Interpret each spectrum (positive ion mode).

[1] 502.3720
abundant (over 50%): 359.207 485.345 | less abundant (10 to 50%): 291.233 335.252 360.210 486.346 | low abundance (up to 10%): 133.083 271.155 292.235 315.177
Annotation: Likely formula C27H48O7 ([M+NH4]+, ion C27H52NO7+). (p = 0.94). Observed at 25.8 min.
Peaks: 315.177 C16H27O6+; 359.207 C18H31O7+; 485.345 C27H49O7+ (loss of NH3)
Candidates for C27H48O7 [M+NH4]+, with the chance of each: CCCCCCC(C)(C)c1ccc(OCCOCCOCCOCCOCCOCCO)cc1 (16%); CCCCCCCCCc1ccc(OCCOCCOCCOCCOCCOCCO)cc1 (4%); other (80%)

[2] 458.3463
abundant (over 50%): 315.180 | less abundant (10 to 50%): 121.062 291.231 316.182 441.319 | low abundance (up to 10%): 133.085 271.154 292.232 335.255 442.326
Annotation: Likely formula C25H44O6 ([M+NH4]+, ion C25H48NO6+). (p = 0.93). Observed at 26.0 min.
Peaks: 315.180 C16H27O6+; 441.319 C25H45O6+ (loss of NH3)
Candidates for C25H44O6 [M+NH4]+, with the chance of each: CCCCCCC(C)(C)c1ccc(OCCOCCOCCOCCOCCO)cc1 (26%); CCCCCCCCCc1ccc(OCCOCCOCCOCCOCCO)cc1 (11%); CCCCCC(C)(CC)c1ccc(OCCOCCOCCOCCOCCO)cc1 (4%); other (59%)

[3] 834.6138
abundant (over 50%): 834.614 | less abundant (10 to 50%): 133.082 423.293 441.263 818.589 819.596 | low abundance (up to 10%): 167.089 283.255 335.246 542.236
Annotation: Unassigned. Observed at 26.8 min.

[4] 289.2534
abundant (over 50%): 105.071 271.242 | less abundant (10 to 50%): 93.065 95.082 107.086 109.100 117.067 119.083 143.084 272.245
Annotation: The ion is C20H33O+. (p = 0.99). Observed at 28.1 min.
Peaks: 105.071 C8H9+; 107.086 C8H11+; 109.100 C8H13+; 119.083 C9H11+; 143.084 C11H11+; 271.242 C20H31+ (loss of H2O)

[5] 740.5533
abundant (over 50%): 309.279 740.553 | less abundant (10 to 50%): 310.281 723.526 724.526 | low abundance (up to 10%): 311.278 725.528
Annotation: Likely formula C38H74O12 ([M+NH4]+, ion C38H78NO12+). Class: Fatty Acyls. (p = 0.94). Observed at 31.4 min.
Peaks: 309.279 C20H37O2+; 723.526 C38H75O12+ (loss of NH3); 740.553 C38H78NO12+ (precursor)
Candidates for C38H74O12 [M+NH4]+, with the chance of each: CCCCCCCCC=CCCCCCCCC(=O)OCCOCCOCCOCCOCCOCCOCCOCCOCCOCCO (in silico) (19%); other (81%)

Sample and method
Sample origin: Bacillus subtilis
Mass spectrometer: micrOTOF-Q II
Preparation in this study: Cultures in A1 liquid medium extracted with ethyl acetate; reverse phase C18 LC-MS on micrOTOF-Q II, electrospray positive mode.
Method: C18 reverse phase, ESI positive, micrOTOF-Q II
Extract: ethyl acetate
Insecticidal activity class: A
Material: bacterial culture extract
Medium: A1 liquid medium
Study: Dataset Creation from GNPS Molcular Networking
